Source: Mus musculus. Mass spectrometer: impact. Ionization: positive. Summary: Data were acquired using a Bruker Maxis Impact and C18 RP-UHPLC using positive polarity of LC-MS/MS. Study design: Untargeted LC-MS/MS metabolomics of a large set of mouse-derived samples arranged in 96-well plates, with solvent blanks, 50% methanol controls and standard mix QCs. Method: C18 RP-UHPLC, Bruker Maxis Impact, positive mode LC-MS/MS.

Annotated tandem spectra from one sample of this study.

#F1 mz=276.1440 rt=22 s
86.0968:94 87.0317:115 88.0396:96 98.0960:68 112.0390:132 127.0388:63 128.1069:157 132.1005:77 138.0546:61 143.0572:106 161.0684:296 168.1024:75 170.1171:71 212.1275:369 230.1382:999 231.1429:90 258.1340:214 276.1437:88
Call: The ion is C12H22NO6+. Class: Carboxylic acids and derivatives. (p = 1.00).
Peak formulas, by exact mass: 276.1437: C12H22NO6+ (precursor) | 258.1340: C12H20NO5+ loss of H2O | 230.1382: C11H20NO4+ loss of CH2O2 | 212.1275: C11H18NO3+ loss of CH2O2 + H2O | 170.1171: C9H16NO2+ | 168.1024: C9H14NO2+ | 138.0546: C7H8NO2+ | 132.1005: C6H14NO2+ | 128.1069: C7H14NO+ | 127.0388: C6H7O3+ | 112.0390: C5H6NO2+ | 98.0960: C6H12N+ | 88.0396: C3H6NO2+ | 86.0968: C5H12N+

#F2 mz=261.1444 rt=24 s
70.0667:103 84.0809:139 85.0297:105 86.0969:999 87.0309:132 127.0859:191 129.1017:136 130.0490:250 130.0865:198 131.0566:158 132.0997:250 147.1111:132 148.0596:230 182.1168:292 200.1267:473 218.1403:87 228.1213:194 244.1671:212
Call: Ion C11H21N2O5+, likely [M+H]+ of C11H20N2O5; structure open. Class: Carboxylic acids and derivatives. (p = 0.94).
Peak formulas, by exact mass: 200.1267: C10H18NO3+ loss of CH3NO2 | 182.1168: C10H16NO2+ loss of CH5NO3 | 148.0596: C5H10NO4+ | 147.1111: C6H15N2O2+ | 132.0997: C6H14NO2+ | 130.0865: C6H12NO2+ | 130.0490: C5H8NO3+ | 129.1017: C6H13N2O+ | 127.0859: C6H11N2O+ | 86.0969: C5H12N+ | 84.0809: C5H10N+

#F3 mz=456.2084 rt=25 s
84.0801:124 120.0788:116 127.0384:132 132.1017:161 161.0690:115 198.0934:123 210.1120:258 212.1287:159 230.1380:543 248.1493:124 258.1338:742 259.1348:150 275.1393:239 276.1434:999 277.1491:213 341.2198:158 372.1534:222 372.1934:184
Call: Ion C18H34NO12+, likely [M+H]+ of C18H33NO12; structure open. (p = 0.93).
Candidates for C18H33NO12 [M+H]+, with the chance of each: CC(C)CC(NCC1(O)OCC(O)C(OC2OC(CO)C(O)C(O)C2O)C1O)C(=O)O (22%) | CC(C)CC(NCC1(O)OC(CO)C(OC2OC(CO)C(O)C(O)C2O)C1O)C(=O)O (13%) | something else (65%)
Peak formulas, by exact mass: 276.1434: C12H22NO6+ | 258.1338: C12H20NO5+ | 248.1493: C11H22NO5+ | 230.1380: C11H20NO4+ | 212.1287: C11H18NO3+ | 210.1120: C11H16NO3+ | 132.1017: C6H14NO2+ | 127.0384: C6H7O3+ | 120.0788: C8H10N+ | 84.0801: C5H10N+

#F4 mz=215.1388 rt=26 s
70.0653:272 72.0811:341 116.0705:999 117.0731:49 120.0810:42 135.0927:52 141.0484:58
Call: The ion is C10H19N2O3+. Class: Carboxylic acids and derivatives. Possibly formed in the source. (p = 1.00).
Peak formulas, by exact mass: 120.0810: C8H10N+ loss of C2H9NO3 | 116.0705: C5H10NO2+ loss of C5H9NO | 72.0811: C4H10N+ | 70.0653: C4H8N+

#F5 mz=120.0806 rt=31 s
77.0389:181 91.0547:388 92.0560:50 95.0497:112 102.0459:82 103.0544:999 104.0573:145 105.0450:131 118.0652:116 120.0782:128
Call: The ion is C8H10N+. (p = 1.00).
Peak formulas, by exact mass: 103.0544: C8H7+ loss of NH3 | 91.0547: C7H7+ loss of CH3N | 77.0389: C6H5+ loss of C2H5N

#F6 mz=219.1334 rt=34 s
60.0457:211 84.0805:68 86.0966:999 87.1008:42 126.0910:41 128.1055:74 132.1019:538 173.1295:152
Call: The ion is C9H19N2O4+. Class: Carboxylic acids and derivatives. (p = 1.00).
Peak formulas, by exact mass: 132.1019: C6H14NO2+ loss of C3H5NO2 | 128.1055: C7H14NO+ loss of C2H5NO3 | 126.0910: C7H12NO+ loss of C2H7NO3 | 86.0966: C5H12N+ | 84.0805: C5H10N+

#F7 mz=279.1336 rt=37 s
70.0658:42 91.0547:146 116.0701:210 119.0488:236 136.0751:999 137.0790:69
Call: C14H18N2O4, seen as [M+H]+. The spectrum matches tyrosyl-proline, NC(Cc1ccc(O)cc1)C(=O)N1CCCC1C(=O)O (MSI level 2). Compound class: Carboxylic acids and derivatives.
Peak formulas, by exact mass: 136.0751: C8H10NO+ tyrosine immonium | 119.0488: C8H7O+ | 116.0701: C5H10NO2+ | 91.0547: C7H7+ benzyl/tropylium | 70.0658: C4H8N+ pyrrolinium (proline/pyrrolidine immonium)

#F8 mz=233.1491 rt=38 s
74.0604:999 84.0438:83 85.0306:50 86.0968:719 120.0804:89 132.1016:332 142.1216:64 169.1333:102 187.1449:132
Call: Tentative: Threonylleucine (C10H20N2O4, [M+H]+), CC(C)CC(NC(=O)C(N)C(C)O)C(=O)O, or a close isomer. The isomer Thr-Ile (CCC(C)C(NC(=O)C(N)C(C)O)C(=O)O) fits about as well. Compound class: Organic acids and derivatives > Carboxylic acids and derivatives.
Peak formulas, by exact mass: 169.1333: C9H17N2O+ loss of CH2O2 + H2O | 142.1216: C8H16NO+ loss of C2H5NO3 | 132.1016: C6H14NO2+ | 86.0968: C5H12N+ | 84.0438: C4H6NO+ | 74.0604: C3H8NO+

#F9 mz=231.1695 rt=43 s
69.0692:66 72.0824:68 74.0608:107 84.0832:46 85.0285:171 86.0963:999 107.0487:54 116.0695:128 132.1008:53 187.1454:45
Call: The ion is C11H23N2O3+. Class: Carboxylic acids and derivatives. (p = 1.00).
Peak formulas, by exact mass: 132.1008: C6H14NO2+ loss of C5H9NO | 116.0695: C5H10NO2+ | 107.0487: C7H7O+ | 86.0963: C5H12N+ | 85.0285: C4H5O2+ | 74.0608: C3H8NO+ | 69.0692: C5H9+

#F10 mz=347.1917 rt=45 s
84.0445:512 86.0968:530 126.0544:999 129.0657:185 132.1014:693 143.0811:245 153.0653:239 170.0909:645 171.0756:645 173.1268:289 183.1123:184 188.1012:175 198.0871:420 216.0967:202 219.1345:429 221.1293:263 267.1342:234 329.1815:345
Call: Ion C14H27N4O6+, likely [M+H]+ of C14H26N4O6; structure open. (p = 0.96).
Peak formulas, by exact mass: 329.1815: C14H25N4O5+ loss of H2O | 267.1342: C13H19N2O4+ loss of CH8N2O2 | 216.0967: C8H14N3O4+ | 198.0871: C8H12N3O3+ | 188.1012: C7H14N3O3+ | 183.1123: C9H15N2O2+ | 173.1268: C8H17N2O2+ | 171.0756: C7H11N2O3+ | 170.0909: C7H12N3O2+ | 153.0653: C7H9N2O2+ | 143.0811: C6H11N2O2+ | 132.1014: C6H14NO2+ | 129.0657: C5H9N2O2+ | 126.0544: C6H8NO2+ | 86.0968: C5H12N+ | 84.0445: C4H6NO+

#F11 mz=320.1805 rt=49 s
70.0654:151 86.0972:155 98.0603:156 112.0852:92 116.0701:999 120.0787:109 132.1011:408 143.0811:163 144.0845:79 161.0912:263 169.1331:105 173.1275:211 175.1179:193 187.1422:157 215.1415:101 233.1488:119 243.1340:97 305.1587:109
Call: Ion C13H26N3O6+, likely [M+H]+ of C13H25N3O6; structure open. Class: Carboxylic acids and derivatives. (p = 0.95).
Candidates for C13H25N3O6 [M+H]+, with the chance of each: Ser-Thr-Ile, CCC(C)C(NC(=O)C(NC(=O)C(N)CO)C(C)O)C(=O)O (10%) | Ser-Thr-Leu, CC(C)CC(NC(=O)C(NC(=O)C(N)CO)C(C)O)C(=O)O (10%) | something else (80%)
Peak formulas, by exact mass: 243.1340: C11H19N2O4+ loss of C2H7NO2 | 233.1488: C10H21N2O4+ loss of C3H5NO2 | 187.1422: C9H19N2O2+ | 173.1275: C8H17N2O2+ | 169.1331: C9H17N2O+ | 161.0912: C6H13N2O3+ | 143.0811: C6H11N2O2+ | 132.1011: C6H14NO2+ | 120.0787: C8H10N+ | 116.0701: C5H10NO2+ | 112.0852: C5H10N3+ | 98.0603: C5H8NO+ | 86.0972: C5H12N+ | 70.0654: C4H8N+

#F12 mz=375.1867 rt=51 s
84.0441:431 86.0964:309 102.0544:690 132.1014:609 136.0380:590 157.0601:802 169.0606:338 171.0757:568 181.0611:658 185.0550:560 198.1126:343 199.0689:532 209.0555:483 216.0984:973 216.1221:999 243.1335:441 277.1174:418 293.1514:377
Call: Ion C15H27N4O7+, likely [M+H]+ of C15H26N4O7; structure open. (p = 0.96).
Candidates for C15H26N4O7 [M+H]+, with the chance of each: Asn-Glu-Leu, CC(C)CC(NC(=O)C(CCC(=O)O)NC(=O)C(N)CC(N)=O)C(=O)O (13%) | Asn-Glu-Ile, CCC(C)C(NC(=O)C(CCC(=O)O)NC(=O)C(N)CC(N)=O)C(=O)O (9%) | something else (78%)
Peak formulas, by exact mass: 277.1174: C14H17N2O4+ loss of CH10N2O3 | 243.1335: C11H19N2O4+ | 216.1221: C10H18NO4+ | 199.0689: C8H11N2O4+ | 198.1126: C10H16NO3+ | 185.0550: C7H9N2O4+ | 181.0611: C8H9N2O3+ | 171.0757: C7H11N2O3+ | 169.0606: C7H9N2O3+ | 157.0601: C6H9N2O3+ | 136.0380: C7H6NO2+ | 132.1014: C6H14NO2+ | 102.0544: C4H8NO2+ | 86.0964: C5H12N+ | 84.0441: C4H6NO+

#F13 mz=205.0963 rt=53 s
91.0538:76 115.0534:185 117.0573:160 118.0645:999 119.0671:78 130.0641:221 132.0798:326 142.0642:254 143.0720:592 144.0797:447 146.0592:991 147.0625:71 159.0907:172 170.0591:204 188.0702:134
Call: [M+H]+ of Tryptophan (C11H12N2O2); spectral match. NC(Cc1c[nH]c2ccccc12)C(=O)O. Belongs to Indoles and derivatives.
Peak formulas, by exact mass: 188.0702: C11H10NO2+ loss of NH3 | 170.0591: C11H8NO+ loss of H2O + NH3 | 159.0907: C10H11N2+ tryptophan immonium | 146.0592: C9H8NO+ loss of C2H5NO | 144.0797: C10H10N+ loss of CH3NO2 | 142.0642: C10H8N+ loss of CH5NO2 | 132.0798: C9H10N+ loss of C2H3NO2 | 130.0641: C9H8N+ indolylmethyl (quinolinium) | 118.0645: C8H8N+ loss of C3H5NO2 | 115.0534: C9H7+ loss of C2H6N2O2 | 91.0538: C7H7+

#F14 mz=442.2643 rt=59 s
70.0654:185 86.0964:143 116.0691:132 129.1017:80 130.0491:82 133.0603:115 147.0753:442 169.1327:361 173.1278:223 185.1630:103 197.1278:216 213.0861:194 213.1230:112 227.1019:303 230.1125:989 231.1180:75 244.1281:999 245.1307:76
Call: Ion C20H36N5O6+, likely [M+H]+ of C20H35N5O6; structure open. (p = 0.95).
Candidates for C20H35N5O6 [M+H]+, with the chance of each: CCC(C)C(N)C(=O)NC(C(=O)N1CCCC1C(=O)NC(CC(N)=O)C(=O)O)C(C)C (in silico) (9%) | CC(C)CC(N)C(=O)NC(C(=O)N1CCCC1C(=O)NC(CC(N)=O)C(=O)O)C(C)C (in silico) (6%) | something else (85%)
Peak formulas, by exact mass: 244.1281: C10H18N3O4+ | 230.1125: C9H16N3O4+ | 227.1019: C10H15N2O4+ | 213.1230: C10H17N2O3+ | 213.0861: C9H13N2O4+ | 197.1278: C10H17N2O2+ | 185.1630: C10H21N2O+ | 173.1278: C8H17N2O2+ | 169.1327: C9H17N2O+ | 147.0753: C5H11N2O3+ | 133.0603: C4H9N2O3+ | 130.0491: C5H8NO3+ | 129.1017: C6H13N2O+ | 116.0691: C5H10NO2+ | 86.0964: C5H12N+ | 70.0654: C4H8N+

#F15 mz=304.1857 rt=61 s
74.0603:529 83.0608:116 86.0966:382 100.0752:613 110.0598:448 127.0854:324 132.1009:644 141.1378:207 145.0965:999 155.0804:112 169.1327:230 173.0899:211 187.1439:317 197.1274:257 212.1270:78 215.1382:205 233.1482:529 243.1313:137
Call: Ion C13H26N3O5+, likely [M+H]+ of C13H25N3O5; structure open. Class: Polypeptides. (p = 0.95).
Candidates for C13H25N3O5 [M+H]+, with the chance of each: Ala-Thr-Leu, CC(C)CC(NC(=O)C(NC(=O)C(C)N)C(C)O)C(=O)O (10%) | Thr-Ala-Leu, CC(C)CC(NC(=O)C(C)NC(=O)C(N)C(C)O)C(=O)O (6%) | Ala-Thr-Ile, CCC(C)C(NC(=O)C(NC(=O)C(C)N)C(C)O)C(=O)O (4%) | something else (80%)
Peak formulas, by exact mass: 243.1313: C11H19N2O4+ loss of C2H7NO | 233.1482: C10H21N2O4+ loss of C3H5NO | 215.1382: C10H19N2O3+ loss of C3H7NO2 | 212.1270: C11H18NO3+ loss of C2H8N2O2 | 197.1274: C10H17N2O2+ | 187.1439: C9H19N2O2+ | 173.0899: C7H13N2O3+ | 169.1327: C9H17N2O+ | 155.0804: C7H11N2O2+ | 145.0965: C6H13N2O2+ | 141.1378: C8H17N2+ | 132.1009: C6H14NO2+ | 127.0854: C6H11N2O+ | 110.0598: C6H8NO+ | 100.0752: C5H10NO+ | 86.0966: C5H12N+ | 83.0608: C4H7N2+ | 74.0603: C3H8NO+

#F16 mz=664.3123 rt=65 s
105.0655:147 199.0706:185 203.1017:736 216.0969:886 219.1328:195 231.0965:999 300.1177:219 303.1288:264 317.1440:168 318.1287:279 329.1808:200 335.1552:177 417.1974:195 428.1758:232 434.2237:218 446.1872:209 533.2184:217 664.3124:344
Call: Ion C26H46N7O13+, likely [M+H]+ of C26H45N7O13; structure open. Class: Carboxylic acids and derivatives. (p = 0.94).
Candidates for C26H45N7O13 [M+H]+, with the chance of each: CC(C)CC(NC(=O)C(CO)NC(=O)C(CCC(N)=O)NC(=O)C(CO)NC(=O)C(CCC(=O)O)NC(=O)C(N)C(C)O)C(=O)O (in silico) (13%) | something else (87%)
Peak formulas, by exact mass: 664.3124: C26H46N7O13+ (precursor) | 105.0655: C3H9N2O2+

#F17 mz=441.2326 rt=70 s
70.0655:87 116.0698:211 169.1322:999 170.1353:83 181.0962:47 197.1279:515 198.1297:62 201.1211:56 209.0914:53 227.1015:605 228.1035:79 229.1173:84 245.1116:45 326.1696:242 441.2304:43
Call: Ion C20H33N4O7+, likely [M+H]+ of C20H32N4O7; structure open. Class: Polypeptides. (p = 0.99).
Candidates for C20H32N4O7 [M+H]+, with the chance of each: CC(C)C(NC(=O)C1CCCN1)C(=O)NC(CCC(=O)O)C(=O)N1CCCC1C(=O)O (in silico) (22%) | something else (78%)
Peak formulas, by exact mass: 441.2304: C20H33N4O7+ (precursor) | 326.1696: C15H24N3O5+ | 245.1116: C10H17N2O5+ | 229.1173: C10H17N2O4+ | 227.1015: C10H15N2O4+ | 209.0914: C10H13N2O3+ | 201.1211: C9H17N2O3+ | 197.1279: C10H17N2O2+ | 181.0962: C9H13N2O2+ | 169.1322: C9H17N2O+ | 116.0698: C5H10NO2+ | 70.0655: C4H8N+

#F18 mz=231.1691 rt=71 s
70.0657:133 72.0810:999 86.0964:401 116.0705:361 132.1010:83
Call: Ion C11H23N2O3+, likely [M+H]+ of C11H22N2O3; structure open. Class: Carboxylic acids and derivatives. (p = 0.99).
Peak formulas, by exact mass: 132.1010: C6H14NO2+ loss of C5H9NO | 116.0705: C5H10NO2+ | 86.0964: C5H12N+ | 72.0810: C4H10N+ | 70.0657: C4H8N+

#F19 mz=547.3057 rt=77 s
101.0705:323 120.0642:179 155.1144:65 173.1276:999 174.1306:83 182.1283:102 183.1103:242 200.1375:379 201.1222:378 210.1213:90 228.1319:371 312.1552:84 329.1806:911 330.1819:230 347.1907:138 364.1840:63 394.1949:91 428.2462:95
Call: Ion C23H43N6O9+, likely [M+H]+ of C23H42N6O9; structure open. Class: Carboxylic acids and derivatives. (p = 0.93).
Candidates for C23H42N6O9 [M+H]+, with the chance of each: CC(C)C(NC(=O)C(CCC(N)=O)NC(=O)C(NC(=O)C(N)C(C)O)C(C)C)C(=O)NC(C(=O)O)C(C)O (in silico) (18%) | something else (82%)
Peak formulas, by exact mass: 428.2462: C19H34N5O6+ | 347.1907: C14H27N4O6+ | 312.1552: C14H22N3O5+ | 228.1319: C10H18N3O3+ | 210.1213: C10H16N3O2+ | 201.1222: C9H17N2O3+ | 200.1375: C9H18N3O2+ | 182.1283: C9H16N3O+ | 173.1276: C8H17N2O2+ | 120.0642: C4H10NO3+ | 101.0705: C4H9N2O+

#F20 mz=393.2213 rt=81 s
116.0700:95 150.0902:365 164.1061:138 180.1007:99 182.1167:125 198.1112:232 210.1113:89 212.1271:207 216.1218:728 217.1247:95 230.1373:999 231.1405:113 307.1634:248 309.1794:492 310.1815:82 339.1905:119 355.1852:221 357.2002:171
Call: Ion C17H33N2O8+, likely [M+H]+ of C17H32N2O8; structure open. Class: Carboxylic acids and derivatives. (p = 0.96).
Peak formulas, by exact mass: 357.2002: C17H29N2O6+ loss of 2 H2O | 339.1905: C17H27N2O5+ loss of 3 H2O | 309.1794: C16H25N2O4+ loss of CH8O4 | 307.1634: C16H23N2O4+ loss of CH10O4 | 230.1373: C11H20NO4+ | 216.1218: C10H18NO4+ | 212.1271: C11H18NO3+ | 210.1113: C11H16NO3+ | 198.1112: C10H16NO3+ | 182.1167: C10H16NO2+ | 180.1007: C10H14NO2+ | 164.1061: C10H14NO+ | 150.0902: C9H12NO+ | 116.0700: C5H10NO2+

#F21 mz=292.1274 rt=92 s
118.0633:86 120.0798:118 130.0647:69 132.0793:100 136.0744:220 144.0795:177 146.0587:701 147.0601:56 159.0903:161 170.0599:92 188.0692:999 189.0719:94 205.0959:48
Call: The ion is C14H18N3O4+. Class: Carboxylic acids and derivatives. (p = 0.99).
Candidates for C14H17N3O4 [M+H]+, with the chance of each: NC(CO)C(=O)NC(Cc1c[nH]c2ccccc12)C(=O)O (30%) | Trp-Ser, NC(Cc1c[nH]c2ccccc12)C(=O)NC(CO)C(=O)O (3%) | something else (67%)
Peak formulas, by exact mass: 205.0959: C11H13N2O2+ loss of C3H5NO2 | 188.0692: C11H10NO2+ | 170.0599: C11H8NO+ | 159.0903: C10H11N2+ | 146.0587: C9H8NO+ | 144.0795: C10H10N+ | 136.0744: C8H10NO+ | 132.0793: C9H10N+ | 130.0647: C9H8N+ | 120.0798: C8H10N+ | 118.0633: C8H8N+

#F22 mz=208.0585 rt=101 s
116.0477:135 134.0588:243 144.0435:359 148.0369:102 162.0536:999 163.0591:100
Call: Ion C10H10NO4+, likely [M+H]+ of C10H9NO4; structure open. Class: Indoles and derivatives. (p = 1.00).
Candidates for C10H9NO4 [M+H]+, with the chance of each: 2-(7-hydroxy-2-oxo-1,3-dihydroindol-3-yl)acetic acid, O=C(O)CC1C(=O)Nc2c(O)cccc21 (14%) | 2-(6-hydroxy-2-oxo-1,3-dihydroindol-3-yl)acetic acid, O=C(O)CC1C(=O)Nc2cc(O)ccc21 (5%) | 2-(5-hydroxy-2-oxo-1,3-dihydroindol-3-yl)acetic acid, O=C(O)CC1C(=O)Nc2ccc(O)cc21 (in silico) (3%) | something else (78%)
Peak formulas, by exact mass: 162.0536: C9H8NO2+ loss of CH2O2 | 148.0369: C8H6NO2+ loss of C2H4O2 | 144.0435: C9H6NO+ loss of CH2O2 + H2O | 134.0588: C8H8NO+ loss of C2H2O3 | 116.0477: C8H6N+ loss of C2H4O4

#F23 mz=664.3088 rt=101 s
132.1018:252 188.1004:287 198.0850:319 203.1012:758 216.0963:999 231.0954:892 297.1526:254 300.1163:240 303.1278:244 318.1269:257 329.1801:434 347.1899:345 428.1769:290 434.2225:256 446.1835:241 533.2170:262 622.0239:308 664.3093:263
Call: Ion C26H46N7O13+, likely [M+H]+ of C26H45N7O13; structure open. Class: Carboxylic acids and derivatives. (p = 0.91).
Candidates for C26H45N7O13 [M+H]+, with the chance of each: CC(C)CC(NC(=O)C(CO)NC(=O)C(CCC(N)=O)NC(=O)C(CO)NC(=O)C(CCC(=O)O)NC(=O)C(N)C(C)O)C(=O)O (in silico) (13%) | something else (87%)
Peak formulas, by exact mass: 664.3093: C26H46N7O13+ (precursor) | 347.1899: C14H27N4O6+ | 198.0850: C8H12N3O3+ | 132.1018: C6H14NO2+

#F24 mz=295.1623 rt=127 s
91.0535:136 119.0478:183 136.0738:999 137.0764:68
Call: H-Tyr-Leu-OH, C15H22N2O4, [M+H]+, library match (level 2). SMILES CC(C)CC(NC(=O)C(N)Cc1ccc(O)cc1)C(=O)O Alternative with the same formula: H-Tyr-Ile-OH (CCC(C)C(NC(=O)C(N)Cc1ccc(O)cc1)C(=O)O). Compound class: Carboxylic acids and derivatives.
Peak formulas, by exact mass: 136.0738: C8H10NO+ | 119.0478: C8H7O+ | 91.0535: C7H7+

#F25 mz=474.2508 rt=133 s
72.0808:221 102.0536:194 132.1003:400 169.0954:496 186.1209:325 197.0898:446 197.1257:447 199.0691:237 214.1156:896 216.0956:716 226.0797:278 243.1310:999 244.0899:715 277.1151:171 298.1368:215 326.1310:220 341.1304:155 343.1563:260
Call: Ion C20H36N5O8+, likely [M+H]+ of C20H35N5O8; structure open. (p = 0.98).
Candidates for C20H35N5O8 [M+H]+, with the chance of each: CC(C)CC(NC(=O)C(CCC(=O)O)NC(=O)C(CC(N)=O)NC(=O)C(N)C(C)C)C(=O)O (in silico) (11%) | CCC(C)C(NC(=O)C(CCC(=O)O)NC(=O)C(CC(N)=O)NC(=O)C(N)C(C)C)C(=O)O (in silico) (4%) | something else (85%)
Peak formulas, by exact mass: 343.1563: C14H23N4O6+ | 341.1304: C15H21N2O7+ | 277.1151: C9H17N4O6+ | 244.0899: C9H14N3O5+ | 226.0797: C9H12N3O4+ | 216.0956: C8H14N3O4+ | 214.1156: C9H16N3O3+ | 199.0691: C8H11N2O4+ | 197.0898: C9H13N2O3+ | 186.1209: C8H16N3O2+ | 169.0954: C8H13N2O2+ | 132.1003: C6H14NO2+ | 102.0536: C4H8NO2+ | 72.0808: C4H10N+

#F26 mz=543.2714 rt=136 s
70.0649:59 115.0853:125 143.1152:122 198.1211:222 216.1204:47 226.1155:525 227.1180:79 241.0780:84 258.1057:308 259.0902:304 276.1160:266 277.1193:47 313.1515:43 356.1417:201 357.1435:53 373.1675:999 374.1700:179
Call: Ion C23H39N6O9+, likely [M+H]+ of C23H38N6O9; structure open. (p = 0.93).
Peak formulas, by exact mass: 313.1515: C13H21N4O5+ | 258.1057: C10H16N3O5+ | 216.1204: C10H18NO4+ | 115.0853: C5H11N2O+ | 70.0649: C4H8N+

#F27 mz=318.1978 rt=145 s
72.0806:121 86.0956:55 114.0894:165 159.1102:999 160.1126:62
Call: Ion C14H28N3O5+, likely [M+H]+ of C14H27N3O5; structure open. Class: Carboxylic acids and derivatives. (p = 1.00).
Candidates for C14H27N3O5 [M+H]+, with the chance of each: Ser-Val-Leu, CC(C)CC(NC(=O)C(NC(=O)C(N)CO)C(C)C)C(=O)O (8%) | Ser-Val-Ile, CCC(C)C(NC(=O)C(NC(=O)C(N)CO)C(C)C)C(=O)O (5%) | something else (87%)
Peak formulas, by exact mass: 159.1102: C7H15N2O2+ | 114.0894: C6H12NO+ | 86.0956: C5H12N+ | 72.0806: C4H10N+

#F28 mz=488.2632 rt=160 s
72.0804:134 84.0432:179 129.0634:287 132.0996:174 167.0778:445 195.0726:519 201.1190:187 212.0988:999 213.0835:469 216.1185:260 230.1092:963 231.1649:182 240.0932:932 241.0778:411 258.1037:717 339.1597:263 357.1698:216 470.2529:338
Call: Ion C21H38N5O8+, likely [M+H]+ of C21H37N5O8; structure open. (p = 0.98).
Candidates for C21H37N5O8 [M+H]+, with the chance of each: CC(C)CC(NC(=O)C(NC(=O)C(CCC(=O)O)NC(=O)C(N)CCC(N)=O)C(C)C)C(=O)O (in silico) (8%) | CCC(C)C(NC(=O)C(NC(=O)C(CCC(=O)O)NC(=O)C(N)CCC(N)=O)C(C)C)C(=O)O (in silico) (5%) | something else (87%)
Peak formulas, by exact mass: 258.1037: C5H16N5O7+ | 240.0932: C5H14N5O6+ | 84.0432: C4H6NO+ | 72.0804: C4H10N+

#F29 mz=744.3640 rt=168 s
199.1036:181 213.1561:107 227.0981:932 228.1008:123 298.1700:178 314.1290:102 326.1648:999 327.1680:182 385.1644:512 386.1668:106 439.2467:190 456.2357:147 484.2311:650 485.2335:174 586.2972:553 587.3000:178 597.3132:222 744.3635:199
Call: No confident match or formula.
